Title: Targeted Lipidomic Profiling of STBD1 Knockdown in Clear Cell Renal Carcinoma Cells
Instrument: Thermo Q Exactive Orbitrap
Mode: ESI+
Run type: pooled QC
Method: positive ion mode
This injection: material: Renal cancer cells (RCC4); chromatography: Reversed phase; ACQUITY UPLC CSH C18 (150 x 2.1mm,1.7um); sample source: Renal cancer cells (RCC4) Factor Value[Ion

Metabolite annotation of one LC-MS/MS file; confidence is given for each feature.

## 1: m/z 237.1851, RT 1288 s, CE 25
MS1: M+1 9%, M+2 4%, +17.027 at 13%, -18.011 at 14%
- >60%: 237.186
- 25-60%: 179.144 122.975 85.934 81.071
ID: Ion formula C15H25O2+; adduct and structure open.
Fragment ions: 81.071 = C6H9+ (C9H16O2 lost); 179.144 = C12H19O+ (C3H6O lost); 237.186 = C15H25O2+ precursor

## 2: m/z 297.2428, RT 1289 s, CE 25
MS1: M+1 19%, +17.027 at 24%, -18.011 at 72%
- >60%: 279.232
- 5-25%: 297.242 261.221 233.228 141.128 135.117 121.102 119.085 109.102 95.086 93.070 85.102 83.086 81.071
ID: Ion formula C18H33O3+; adduct and structure open.
Fragment ions: 81.071 = C6H9+; 83.086 = C6H11+; 85.102 = C6H13+; 93.070 = C7H9+; 95.086 = C7H11+; 109.102 = C8H13+ (C10H20O3 lost); 119.085 = C9H11+ (C9H22O3 lost); 121.102 = C9H13+ (C9H20O3 lost); 135.117 = C10H15+ (C8H18O3 lost); 141.128 = C9H17O+ (C9H16O2 lost); 233.228 = C17H29+ (CH2O2 + H2O lost); 279.232 = C18H31O2+ (H2O lost); 297.242 = C18H33O3+ precursor

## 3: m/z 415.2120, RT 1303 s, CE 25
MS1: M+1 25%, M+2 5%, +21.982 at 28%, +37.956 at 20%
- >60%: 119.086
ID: Ion formula C24H31O6+; adduct and structure open.
Fragment ions: 119.086 = C9H11+
Ranked candidates: Schizandrin, COc1cc2c(c(OC)c1OC)-c1c(cc(OC)c(OC)c1OC)CC(C)(O)C(C)C2 as [M+H-H2O]+ (0.30); Dimethyldibenzylidene sorbitol, Cc1ccc(C2OC3COC(c4ccc(C)c(C)c4)OC3C(C(O)CO)O2)cc1C as [M+H]+ (0.06); not listed (0.64)

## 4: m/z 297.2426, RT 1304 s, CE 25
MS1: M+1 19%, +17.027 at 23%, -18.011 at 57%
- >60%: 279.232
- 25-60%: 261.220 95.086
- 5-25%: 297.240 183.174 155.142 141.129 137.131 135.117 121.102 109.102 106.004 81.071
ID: Ion formula C18H33O3+; adduct and structure open.
Fragment ions: 81.071 = C6H9+; 95.086 = C7H11+; 109.102 = C8H13+ (C10H20O3 lost); 121.102 = C9H13+ (C9H20O3 lost); 135.117 = C10H15+ (C8H18O3 lost); 141.129 = C9H17O+ (C9H16O2 lost); 183.174 = C12H23O+ (C6H10O2 lost); 279.232 = C18H31O2+ (H2O lost)

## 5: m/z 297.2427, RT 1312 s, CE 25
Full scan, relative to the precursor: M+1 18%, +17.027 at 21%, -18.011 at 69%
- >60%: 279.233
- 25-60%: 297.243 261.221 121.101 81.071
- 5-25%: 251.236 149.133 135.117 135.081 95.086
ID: Ion formula C18H33O3+; adduct and structure open.
Fragment ions: 81.071 = C6H9+; 95.086 = C7H11+; 121.101 = C9H13+ (C9H20O3 lost); 135.081 = C9H11O+ (C9H22O2 lost); 135.117 = C10H15+ (C8H18O3 lost); 149.133 = C11H17+ (C7H16O3 lost); 279.233 = C18H31O2+ (H2O lost); 297.243 = C18H33O3+ precursor

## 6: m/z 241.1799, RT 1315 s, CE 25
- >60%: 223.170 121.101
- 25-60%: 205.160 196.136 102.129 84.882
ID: Ion formula C14H25O3+; adduct and structure open.
Fragment ions: 121.101 = C9H13+ (C5H12O3 lost); 205.160 = C14H21O+ (2 H2O lost); 223.170 = C14H23O2+ (H2O lost)

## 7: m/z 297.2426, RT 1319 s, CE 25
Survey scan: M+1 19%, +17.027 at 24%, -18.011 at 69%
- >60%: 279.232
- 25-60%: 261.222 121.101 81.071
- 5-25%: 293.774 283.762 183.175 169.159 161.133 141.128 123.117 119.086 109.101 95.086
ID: Ion formula C18H33O3+; adduct and structure open.
Fragment ions: 81.071 = C6H9+; 95.086 = C7H11+; 109.101 = C8H13+ (C10H20O3 lost); 119.086 = C9H11+ (C9H22O3 lost); 121.101 = C9H13+ (C9H20O3 lost); 123.117 = C9H15+ (C9H18O3 lost); 141.128 = C9H17O+ (C9H16O2 lost); 161.133 = C12H17+ (C6H16O3 lost); 169.159 = C11H21O+ (C7H12O2 lost); 183.175 = C12H23O+ (C6H10O2 lost); 261.222 = C18H29O+ (2 H2O lost); 279.232 = C18H31O2+ (H2O lost)

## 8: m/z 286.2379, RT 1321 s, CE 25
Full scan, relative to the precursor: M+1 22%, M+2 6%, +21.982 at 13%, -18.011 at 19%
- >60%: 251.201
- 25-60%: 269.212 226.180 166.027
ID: Ion formula C16H32NO3+; adduct and structure open.
Fragment ions: 251.201 = C16H27O2+ (H2O + NH3 lost); 269.212 = C16H29O3+ (NH3 lost)
Ranked candidates for C16H28O3 [M+NH4]+: 3-oxo-2-pentyl-cyclopentanehexanoic acid, CCCCCC1C(=O)CCC1CCCCCC(=O)O (0.22); not listed (0.78)

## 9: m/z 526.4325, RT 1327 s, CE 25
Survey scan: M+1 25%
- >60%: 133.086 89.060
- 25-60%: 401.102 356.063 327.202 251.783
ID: C27H60NO8+; most likely C27H56O8 as [M+NH4]+. No structure assigned.
Ranked candidates for C27H56O8 [M+NH4]+: CCCCCCCCCCCCCOCCOCCOCCOCCOCCOCCOCCO (0.30); CC(C)CCCCCCCCCCOCCOCCOCCOCCOCCOCCOCCO (0.07); CCCCCCCCCCCC(C)OCCOCCOCCOCCOCCOCCOCCO (in silico) (0.04); not listed (0.59)

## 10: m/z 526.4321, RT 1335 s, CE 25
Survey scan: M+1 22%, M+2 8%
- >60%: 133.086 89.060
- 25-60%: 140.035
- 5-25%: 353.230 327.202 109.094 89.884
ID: Ion formula C27H60NO8+; adduct and structure open.
Fragment ions: 327.202 = C14H31O8+ (C13H29N lost)

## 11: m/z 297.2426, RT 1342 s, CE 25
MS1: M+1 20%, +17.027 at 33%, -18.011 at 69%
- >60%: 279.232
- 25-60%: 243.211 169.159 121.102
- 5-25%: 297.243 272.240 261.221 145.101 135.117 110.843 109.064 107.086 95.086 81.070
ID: Ion formula C18H33O3+; adduct and structure open.
Fragment ions: 81.070 = C6H9+; 95.086 = C7H11+; 107.086 = C8H11+ (C10H22O3 lost); 109.064 = C7H9O+ (C11H24O2 lost); 121.102 = C9H13+ (C9H20O3 lost); 135.117 = C10H15+ (C8H18O3 lost); 145.101 = C11H13+ (C7H20O3 lost); 169.159 = C11H21O+ (C7H12O2 lost); 243.211 = C18H27+ (3 H2O lost); 279.232 = C18H31O2+ (H2O lost); 297.243 = C18H33O3+ precursor

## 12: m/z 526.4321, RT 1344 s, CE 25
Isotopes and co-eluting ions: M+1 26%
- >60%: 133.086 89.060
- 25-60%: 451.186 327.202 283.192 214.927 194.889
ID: C27H60NO8+; most likely C27H56O8 as [M+NH4]+. No structure assigned. Class: Organooxygen compounds.
Fragment ions: 283.192 = C16H27O4+; 327.202 = C14H31O8+ (C13H29N lost)
Ranked candidates for C27H56O8 [M+NH4]+: CCCCCCCCCCCCCOCCOCCOCCOCCOCCOCCOCCO (0.30); CC(C)CCCCCCCCCCOCCOCCOCCOCCOCCOCCOCCO (0.07); CCCCCCCCCCCC(C)OCCOCCOCCOCCOCCOCCOCCO (in silico) (0.04); not listed (0.59)

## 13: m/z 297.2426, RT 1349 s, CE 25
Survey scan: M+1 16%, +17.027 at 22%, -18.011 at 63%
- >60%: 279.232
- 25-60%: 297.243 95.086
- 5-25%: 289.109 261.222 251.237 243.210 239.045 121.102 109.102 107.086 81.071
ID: Ion formula C18H33O3+; adduct and structure open.
Fragment ions: 81.071 = C6H9+; 95.086 = C7H11+; 107.086 = C8H11+ (C10H22O3 lost); 109.102 = C8H13+ (C10H20O3 lost); 121.102 = C9H13+ (C9H20O3 lost); 251.237 = C17H31O+ (CH2O2 lost); 261.222 = C18H29O+ (2 H2O lost); 279.232 = C18H31O2+ (H2O lost); 297.243 = C18H33O3+ precursor

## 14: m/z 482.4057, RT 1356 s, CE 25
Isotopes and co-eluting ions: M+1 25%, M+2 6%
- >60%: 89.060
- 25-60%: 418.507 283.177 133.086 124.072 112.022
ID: C25H56NO7+; most likely C25H52O7 as [M+NH4]+. No structure assigned. Class: Organooxygen compounds.
Fragment ions: 283.177 = C12H27O7+ (C13H29N lost)
Ranked candidates for C25H52O7 [M+NH4]+: CCCCCCCCCCCCCOCCOCCOCCOCCOCCOCCO (0.30); CCCCCCCCCCCC(C)OCCOCCOCCOCCOCCOCCO (in silico) (0.04); CC(C)CCCCCCCCCCOCCOCCOCCOCCOCCOCCO (0.03); not listed (0.63)

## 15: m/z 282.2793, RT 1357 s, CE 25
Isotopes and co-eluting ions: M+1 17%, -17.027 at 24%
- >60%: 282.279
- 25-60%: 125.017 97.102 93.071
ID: Ion formula C18H36NO+; adduct and structure open.
Fragment ions: 93.071 = C7H9+ (C11H27NO lost); 97.102 = C7H13+ (C11H23NO lost); 282.279 = C18H36NO+ precursor

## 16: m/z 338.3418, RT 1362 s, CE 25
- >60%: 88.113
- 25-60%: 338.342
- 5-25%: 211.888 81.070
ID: Ion formula C22H44NO+; adduct and structure open.
Fragment ions: 81.070 = C6H9+; 88.113 = C5H14N+; 338.342 = C22H44NO+ precursor
Ranked candidates for C22H43NO [M+H]+: N-pentylheptadec-9-enamide, CCCCCCCC=CCCCCCCCC(=O)NCCCCC (0.35); N,N-dipentyldodec-2-enamide, CCCCCCCCCC=CC(=O)N(CCCCC)CCCCC (0.05); not listed (0.60)

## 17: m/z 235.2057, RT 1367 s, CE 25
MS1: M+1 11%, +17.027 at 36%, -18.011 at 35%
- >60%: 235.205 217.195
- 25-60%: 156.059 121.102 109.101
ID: Ion formula C16H27O+; adduct and structure open.
Fragment ions: 109.101 = C8H13+ (C8H14O lost); 121.102 = C9H13+ (C7H14O lost); 217.195 = C16H25+ (H2O lost); 235.205 = C16H27O+ precursor
Ranked candidates for C16H26O [M+H]+: CC1CC(C)(C)C2=CCC3(C)OC3C2C1(C)C (0.12); CCC(=O)C1CC2C=CCC(C)(C)C2CC1C (0.08); CC1=C(CCC2CCC=CC2O)CC(C)CC1 (0.06); CC1C(C)C2CC1C1C3CC(C21)C(C)(CO)C3 (0.04); not listed (0.70)

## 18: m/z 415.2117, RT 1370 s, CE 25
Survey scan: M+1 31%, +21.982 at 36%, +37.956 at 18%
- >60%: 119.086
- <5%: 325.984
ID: Ion formula C24H31O6+; adduct and structure open.
Fragment ions: 119.086 = C9H11+
Ranked candidates: Schizandrin, COc1cc2c(c(OC)c1OC)-c1c(cc(OC)c(OC)c1OC)CC(C)(O)C(C)C2 as [M+H-H2O]+ (0.30); Dimethyldibenzylidene sorbitol, Cc1ccc(C2OC3COC(c4ccc(C)c(C)c4)OC3C(C(O)CO)O2)cc1C as [M+H]+ (0.07); CCc1ccc(C2OC3COC(c4ccc(CC)cc4)OC3C(C(O)CO)O2)cc1 as [M+H]+ (0.04); not listed (0.59)

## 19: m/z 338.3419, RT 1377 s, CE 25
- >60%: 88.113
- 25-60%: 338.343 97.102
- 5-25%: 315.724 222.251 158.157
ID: Ion formula C22H44NO+; adduct and structure open.
Fragment ions: 88.113 = C5H14N+; 97.102 = C7H13+; 338.343 = C22H44NO+ precursor
Ranked candidates for C22H43NO [M+H]+: N-pentylheptadec-9-enamide, CCCCCCCC=CCCCCCCCC(=O)NCCCCC (0.22); not listed (0.78)

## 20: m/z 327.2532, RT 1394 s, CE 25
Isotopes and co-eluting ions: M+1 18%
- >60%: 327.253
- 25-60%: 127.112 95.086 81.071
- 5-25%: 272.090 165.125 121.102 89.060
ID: Ion formula C19H35O4+; adduct and structure open.
Fragment ions: 81.071 = C6H9+; 95.086 = C7H11+; 121.102 = C9H13+; 127.112 = C8H15O+; 327.253 = C19H35O4+ precursor
Ranked candidates for C19H34O4 [M+H]+: Avocadyne Acetate, C#CCCCCCCCCCCCC(O)CC(O)COC(C)=O (0.08); 1,2-dihydroxyheptadec-16-yn-4-yl acetate, C#CCCCCCCCCCCCC(CC(O)CO)OC(C)=O (0.05); Avocadyne 2-acetate, C#CCCCCCCCCCCCC(O)CC(CO)OC(C)=O (0.05); not listed (0.82)

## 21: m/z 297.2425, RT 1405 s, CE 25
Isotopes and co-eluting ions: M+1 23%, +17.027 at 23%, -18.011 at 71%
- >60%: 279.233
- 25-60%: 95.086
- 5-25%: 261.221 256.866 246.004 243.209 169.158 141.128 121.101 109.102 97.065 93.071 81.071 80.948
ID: Ion formula C18H33O3+; adduct and structure open.
Fragment ions: 81.071 = C6H9+; 93.071 = C7H9+; 95.086 = C7H11+; 97.065 = C6H9O+; 109.102 = C8H13+ (C10H20O3 lost); 121.101 = C9H13+ (C9H20O3 lost); 141.128 = C9H17O+ (C9H16O2 lost); 279.233 = C18H31O2+ (H2O lost)

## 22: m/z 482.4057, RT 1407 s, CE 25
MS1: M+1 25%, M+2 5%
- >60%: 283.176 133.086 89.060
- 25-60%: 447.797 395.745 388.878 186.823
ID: C25H56NO7+; most likely C25H52O7 as [M+NH4]+. No structure assigned. Class: Organooxygen compounds.
Fragment ions: 283.176 = C12H27O7+ (C13H29N lost)
Ranked candidates for C25H52O7 [M+NH4]+: CCCCCCCCCCCCCOCCOCCOCCOCCOCCOCCO (0.30); CCCCCCCCCCCC(C)OCCOCCOCCOCCOCCOCCO (in silico) (0.04); CC(C)CCCCCCCCCCOCCOCCOCCOCCOCCOCCO (0.03); not listed (0.63)

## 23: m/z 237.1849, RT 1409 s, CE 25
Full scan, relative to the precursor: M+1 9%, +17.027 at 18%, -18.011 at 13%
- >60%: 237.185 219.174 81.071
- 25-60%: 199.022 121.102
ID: Ion formula C15H25O2+; adduct and structure open.
Fragment ions: 81.071 = C6H9+ (C9H16O2 lost); 121.102 = C9H13+ (C6H12O2 lost); 219.174 = C15H23O+ (H2O lost); 237.185 = C15H25O2+ precursor

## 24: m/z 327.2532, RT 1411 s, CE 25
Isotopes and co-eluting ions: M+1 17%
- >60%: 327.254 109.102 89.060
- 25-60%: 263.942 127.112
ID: Ion formula C19H35O4+; adduct and structure open.
Fragment ions: 109.102 = C8H13+; 127.112 = C8H15O+; 327.254 = C19H35O4+ precursor

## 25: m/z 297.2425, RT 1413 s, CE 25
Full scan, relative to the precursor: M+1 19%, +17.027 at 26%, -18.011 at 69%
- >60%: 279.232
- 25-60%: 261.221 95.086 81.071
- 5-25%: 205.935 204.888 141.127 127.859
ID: Ion formula C18H33O3+; adduct and structure open.
Fragment ions: 81.071 = C6H9+; 95.086 = C7H11+; 141.127 = C9H17O+ (C9H16O2 lost); 279.232 = C18H31O2+ (H2O lost)

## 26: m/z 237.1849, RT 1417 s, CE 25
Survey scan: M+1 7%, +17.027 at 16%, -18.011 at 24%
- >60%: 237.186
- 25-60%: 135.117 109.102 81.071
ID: Ion formula C15H25O2+; adduct and structure open.
Fragment ions: 81.071 = C6H9+ (C9H16O2 lost); 109.102 = C8H13+ (C7H12O2 lost); 135.117 = C10H15+ (C5H10O2 lost); 237.186 = C15H25O2+ precursor
Ranked candidates for C15H24O2 [M+H]+: CC(=O)OCC1C2C(C)CCC2C2(C)CCC12 (0.07); ethyl (4E)-5,9-dimethyl-2-methylidenedeca-4,8-dienoate, C=C(CC=C(C)CCC=C(C)C)C(=O)OCC (0.03); not listed (0.90)

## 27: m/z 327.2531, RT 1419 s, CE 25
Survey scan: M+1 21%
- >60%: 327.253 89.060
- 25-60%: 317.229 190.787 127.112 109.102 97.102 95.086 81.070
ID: Ion formula C19H35O4+; adduct and structure open.
Fragment ions: 81.070 = C6H9+; 95.086 = C7H11+; 97.102 = C7H13+; 109.102 = C8H13+; 127.112 = C8H15O+; 327.253 = C19H35O4+ precursor

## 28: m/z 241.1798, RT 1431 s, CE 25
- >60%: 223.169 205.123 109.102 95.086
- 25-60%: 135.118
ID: Ion formula C14H25O3+; adduct and structure open.
Fragment ions: 95.086 = C7H11+ (C7H14O3 lost); 109.102 = C8H13+ (C6H12O3 lost); 135.118 = C10H15+ (C4H10O3 lost); 223.169 = C14H23O2+ (H2O lost)

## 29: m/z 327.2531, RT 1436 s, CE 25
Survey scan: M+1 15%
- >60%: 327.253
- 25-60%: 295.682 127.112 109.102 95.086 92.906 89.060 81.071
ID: Ion formula C19H35O4+; adduct and structure open.
Fragment ions: 81.071 = C6H9+; 95.086 = C7H11+; 109.102 = C8H13+; 127.112 = C8H15O+; 327.253 = C19H35O4+ precursor
